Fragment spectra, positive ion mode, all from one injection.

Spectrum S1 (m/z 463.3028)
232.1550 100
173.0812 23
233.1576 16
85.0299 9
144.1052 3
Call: Composition C22H43N2O8+; not identified further. RT = 42 s.
Assigned peaks: 232.1550 = C11H22NO4+ | 173.0812 = C8H13O4+

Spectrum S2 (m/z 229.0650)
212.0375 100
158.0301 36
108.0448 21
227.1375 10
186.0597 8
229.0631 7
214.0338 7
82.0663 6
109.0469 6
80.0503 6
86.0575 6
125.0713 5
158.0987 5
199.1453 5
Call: Ion C9H13N2O3S+, likely [M+H]+ of C9H12N2O3S; structure open. RT = 125 s.
Assigned peaks: 229.0631 = C9H13N2O3S+ (precursor) | 212.0375 = C9H10NO3S+ (loss of NH3) | 186.0597 = C8H12NO2S+ (loss of HNCO) | 125.0713 = C6H9N2O+ | 108.0448 = C6H6NO+ | 82.0663 = C5H8N+ | 80.0503 = C5H6N+

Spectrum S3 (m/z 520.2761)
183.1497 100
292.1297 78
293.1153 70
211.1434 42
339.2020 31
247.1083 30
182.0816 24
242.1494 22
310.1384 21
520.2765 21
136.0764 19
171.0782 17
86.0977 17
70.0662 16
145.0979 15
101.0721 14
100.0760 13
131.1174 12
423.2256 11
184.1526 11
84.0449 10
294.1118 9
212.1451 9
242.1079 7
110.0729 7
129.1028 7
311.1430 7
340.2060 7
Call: Ion C25H38N5O7+, likely [M+H]+ of C25H37N5O7; structure open. Class: Polypeptides. RT = 194 s.
Possible structures for C25H37N5O7 [M+H]+ (probability): 0.07 CC(C)CC(NC(=O)C1CCCN1)C(=O)NC(CCC(N)=O)C(=O)NC(Cc1ccc(O)cc1)C(=O)O (in silico) | 0.07 CCC(C)C(NC(=O)C1CCCN1)C(=O)NC(CCC(N)=O)C(=O)NC(Cc1ccc(O)cc1)C(=O)O (in silico) | 0.86 none of these
Assigned peaks: 520.2765 = C25H38N5O7+ (precursor) | 423.2256 = C20H31N4O6+ (loss of C5H7NO) | 310.1384 = C9H20N5O7+ | 293.1153 = C14H17N2O5+ | 292.1297 = C14H18N3O4+ | 247.1083 = C13H15N2O3+ | 211.1434 = C9H17N5O+• | 183.1497 = C10H19N2O+ | 182.0816 = C9H12NO3+ | 171.0782 = C7H11N2O3+ | 145.0979 = C6H13N2O2+ | 136.0764 = C8H10NO+ | 129.1028 = C6H13N2O+ | 101.0721 = C4H9N2O+ | 100.0760 = C5H10NO+ | 86.0977 = C5H12N+ | 84.0449 = C4H6NO+ | 70.0662 = C4H8N+

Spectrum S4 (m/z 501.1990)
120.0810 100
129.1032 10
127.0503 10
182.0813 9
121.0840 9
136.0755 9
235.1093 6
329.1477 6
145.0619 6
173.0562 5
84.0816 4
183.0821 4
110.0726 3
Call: Ion C24H29N4O8+, likely [M+H]+ of C24H28N4O8; structure open. Class: Polypeptides. RT = 200 s.
Possible structures for C24H28N4O8 [M+H]+ (probability): 0.14 NCC(=O)NC(CC(=O)O)C(=O)NC(Cc1ccccc1)C(=O)NC(Cc1ccc(O)cc1)C(=O)O (in silico) | 0.04 NC(CC(=O)O)C(=O)NCC(=O)NC(Cc1ccccc1)C(=O)NC(Cc1ccc(O)cc1)C(=O)O (in silico) | 0.82 none of these
Assigned peaks: 329.1477 = C13H21N4O6+ | 235.1093 = C12H15N2O3+ | 182.0813 = C9H12NO3+ | 173.0562 = C6H9N2O4+ | 145.0619 = C5H9N2O3+ | 136.0755 = C8H10NO+ | 129.1032 = C6H13N2O+ | 127.0503 = C5H7N2O2+ | 120.0810 = C8H10N+

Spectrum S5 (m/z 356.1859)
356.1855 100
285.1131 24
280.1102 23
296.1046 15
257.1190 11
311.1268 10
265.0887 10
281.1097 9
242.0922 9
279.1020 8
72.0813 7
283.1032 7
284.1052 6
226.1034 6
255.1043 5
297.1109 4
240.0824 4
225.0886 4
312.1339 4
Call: Composition C21H26NO4+; not identified further. RT = 202 s.
Assigned peaks: 356.1855 = C21H26NO4+ (precursor) | 296.1046 = C18H16O4+• | 285.1131 = C17H17O4+ (loss of C4H9N) | 284.1052 = C17H16O4+• | 280.1102 = C18H16O3+• | 279.1020 = C18H15O3+ (loss of C3H11NO) | 257.1190 = C16H17O3+ (loss of C5H9NO) | 255.1043 = C19H13N+• | 240.0824 = C18H10N+ | 72.0813 = C4H10N+

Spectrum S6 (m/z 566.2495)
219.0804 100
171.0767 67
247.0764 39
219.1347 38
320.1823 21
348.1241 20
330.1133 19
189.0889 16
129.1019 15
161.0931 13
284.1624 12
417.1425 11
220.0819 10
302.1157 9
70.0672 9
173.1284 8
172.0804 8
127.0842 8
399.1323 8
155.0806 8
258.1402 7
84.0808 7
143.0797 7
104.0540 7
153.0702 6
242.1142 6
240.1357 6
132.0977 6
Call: Ion C22H40N5O10S+, likely [M+H]+ of C22H39N5O10S; structure open. Class: Carboxylic acids and derivatives. RT = 203 s.
Assigned peaks: 348.1241 = C13H22N3O6S+ | 330.1133 = C13H20N3O5S+ | 320.1823 = C13H26N3O6+ | 284.1624 = C13H22N3O4+ | 258.1402 = C10H20N5OS+ | 242.1142 = C10H16N3O4+ | 240.1357 = C11H18N3O3+ | 219.1347 = C9H19N2O4+ | 189.0889 = C7H13N2O4+ | 173.1284 = C8H17N2O2+ | 171.0767 = C7H11N2O3+ | 161.0931 = C6H13N2O3+ | 129.1019 = C6H13N2O+ | 104.0540 = C4H10NS+ | 84.0808 = C5H10N+

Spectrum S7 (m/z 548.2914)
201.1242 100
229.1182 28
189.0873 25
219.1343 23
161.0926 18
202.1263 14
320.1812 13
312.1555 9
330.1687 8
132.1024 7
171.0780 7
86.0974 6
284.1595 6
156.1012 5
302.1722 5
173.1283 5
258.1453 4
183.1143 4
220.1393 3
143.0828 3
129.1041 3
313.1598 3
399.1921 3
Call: Ion C23H42N5O10+, likely [M+H]+ of C23H41N5O10; structure open. RT = 218 s.
Assigned peaks: 312.1555 = C14H22N3O5+ | 302.1722 = C13H24N3O5+ | 258.1453 = C11H20N3O4+ | 219.1343 = C9H19N2O4+ | 201.1242 = C9H17N2O3+ | 189.0873 = C7H13N2O4+ | 171.0780 = C7H11N2O3+ | 161.0926 = C6H13N2O3+ | 132.1024 = C6H14NO2+ | 86.0974 = C5H12N+

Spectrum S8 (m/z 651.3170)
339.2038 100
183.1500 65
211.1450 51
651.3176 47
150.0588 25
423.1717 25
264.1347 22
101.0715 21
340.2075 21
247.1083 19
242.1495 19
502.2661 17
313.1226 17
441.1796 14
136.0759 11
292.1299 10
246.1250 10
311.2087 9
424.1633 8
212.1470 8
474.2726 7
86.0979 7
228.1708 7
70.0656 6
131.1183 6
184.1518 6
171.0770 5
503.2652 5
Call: Ion C30H47N6O8S+, likely [M+H]+ of C30H46N6O8S; structure open. RT = 221 s.
Possible structures for C30H46N6O8S [M+H]+ (probability): 0.07 CCC(C)C(NC(=O)C1CCCN1)C(=O)NC(CCC(N)=O)C(=O)NC(Cc1ccc(O)cc1)C(=O)NC(CCSC)C(=O)O (in silico) | 0.04 CSCCC(NC(=O)C(Cc1ccc(O)cc1)NC(=O)C(CCC(N)=O)NC(=O)C(CC(C)C)NC(=O)C1CCCN1)C(=O)O (in silico) | 0.89 none of these
Assigned peaks: 651.3176 = C30H47N6O8S+ (precursor) | 423.1717 = C19H27N4O5S+ | 292.1299 = C14H18N3O4+ | 264.1347 = C13H18N3O3+ | 247.1083 = C13H15N2O3+ | 246.1250 = C13H16N3O2+ | 242.1495 = C9H18N6O2+• | 228.1708 = C11H22N3O2+ | 211.1450 = C11H19N2O2+ | 183.1500 = C10H19N2O+ | 171.0770 = C7H11N2O3+ | 150.0588 = C5H12NO2S+ | 136.0759 = C8H10NO+ | 131.1183 = C6H15N2O+ | 101.0715 = C4H9N2O+ | 70.0656 = C4H8N+

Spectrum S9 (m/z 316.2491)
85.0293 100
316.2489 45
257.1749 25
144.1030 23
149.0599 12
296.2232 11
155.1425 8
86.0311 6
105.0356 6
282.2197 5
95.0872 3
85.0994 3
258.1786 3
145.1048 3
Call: acylcarnitine; CAR 10:0; C17H33NO4; [M+H]+. Branching and the place of the chain on the backbone are not determined. RT = 326 s.
Assigned peaks: 316.2489 = C17H34NO4+ (precursor) | 257.1749 = C14H25O4+ (loss of C3H9N) | 149.0599 = C9H9O2+ | 144.1030 = C7H14NO2+ | 85.0293 = C4H5O2+

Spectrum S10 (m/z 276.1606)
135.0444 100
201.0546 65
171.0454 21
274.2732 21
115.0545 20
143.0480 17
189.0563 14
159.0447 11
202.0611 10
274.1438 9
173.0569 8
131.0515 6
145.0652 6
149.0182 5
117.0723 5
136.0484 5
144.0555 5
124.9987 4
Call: Composition C16H22NO3+; not identified further. RT = 350 s.
Assigned peaks: 189.0563 = C11H9O3+ (loss of C5H13N) | 159.0447 = C10H7O2+ | 145.0652 = C10H9O+ | 135.0444 = C8H7O2+ | 115.0545 = C9H7+

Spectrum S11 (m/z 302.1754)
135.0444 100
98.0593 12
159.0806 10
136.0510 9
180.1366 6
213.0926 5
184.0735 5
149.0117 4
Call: Composition C18H24NO3+; not identified further. Class: Benzodioxoles. RT = 373 s.
Assigned peaks: 213.0926 = C14H13O2+ (loss of C4H11NO) | 159.0806 = C11H11O+ | 135.0444 = C8H7O2+

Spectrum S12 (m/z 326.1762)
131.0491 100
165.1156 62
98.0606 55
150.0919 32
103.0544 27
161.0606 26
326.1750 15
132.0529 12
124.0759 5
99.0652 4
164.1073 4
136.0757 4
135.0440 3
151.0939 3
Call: Composition C20H24NO3+; not identified further. Class: Benzodioxoles. RT = 398 s.
Assigned peaks: 326.1750 = C20H24NO3+ (precursor) | 165.1156 = C10H15NO+• | 164.1073 = C10H14NO+ | 161.0606 = C10H9O2+ | 150.0919 = C9H12NO+ | 136.0757 = C8H10NO+ | 131.0491 = C9H7O+ | 124.0759 = C7H10NO+ | 103.0544 = C8H7+ | 98.0606 = C5H8NO+

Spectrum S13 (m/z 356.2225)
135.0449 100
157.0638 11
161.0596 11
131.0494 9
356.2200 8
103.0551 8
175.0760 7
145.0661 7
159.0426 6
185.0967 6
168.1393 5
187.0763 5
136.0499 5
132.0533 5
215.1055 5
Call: Composition C22H30NO3+; not identified further. Class: Benzodioxoles. RT = 447 s.
Assigned peaks: 356.2200 = C22H30NO3+ (precursor) | 187.0763 = C12H11O2+ | 185.0967 = C13H13O+ | 175.0760 = C11H11O2+ | 168.1393 = C10H18NO+ | 161.0596 = C10H9O2+ | 145.0661 = C10H9O+ | 135.0449 = C8H7O2+ | 131.0494 = C9H7O+ | 103.0551 = C8H7+

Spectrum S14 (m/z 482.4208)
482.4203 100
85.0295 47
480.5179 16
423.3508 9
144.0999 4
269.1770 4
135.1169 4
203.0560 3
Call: Composition C29H56NO4+; not identified further. Class: Fatty Acyls. RT = 528 s.
Assigned peaks: 482.4203 = C29H56NO4+ (precursor) | 423.3508 = C26H47O4+ (loss of C3H9N) | 269.1770 = C15H25O4+ | 135.1169 = C10H15+ | 85.0295 = C4H5O2+

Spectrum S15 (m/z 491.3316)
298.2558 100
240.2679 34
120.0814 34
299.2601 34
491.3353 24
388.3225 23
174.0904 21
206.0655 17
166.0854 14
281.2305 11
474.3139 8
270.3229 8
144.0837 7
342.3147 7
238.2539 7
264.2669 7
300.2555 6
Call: Ion C28H47N2O3S+, likely [M+H]+ of C28H46N2O3S; structure open. Class: Carboxylic acids and derivatives. RT = 566 s.
Possible structures for C28H46N2O3S [M+H]+ (probability): 0.19 CCCCCCCCCCCCCCCC1NC(C(=O)NC(Cc2ccccc2)C(=O)O)CS1 (in silico) | 0.81 none of these
Assigned peaks: 491.3353 = C28H47N2O3S+ (precursor) | 388.3225 = C25H42NO2+ | 300.2555 = C17H34NO3+ | 298.2558 = C21H32N+ | 281.2305 = C18H33S+ | 238.2539 = C16H32N+ | 120.0814 = C8H10N+

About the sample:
Source given for the study: food metagenome
Acquired on: maXis
Study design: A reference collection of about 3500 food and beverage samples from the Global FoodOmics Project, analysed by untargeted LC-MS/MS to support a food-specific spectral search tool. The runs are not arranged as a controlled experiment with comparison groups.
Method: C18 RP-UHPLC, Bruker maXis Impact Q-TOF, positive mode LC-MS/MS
Extract: ethanol
Material: food and beverage
Dataset: Global Foodomics dataset 3500
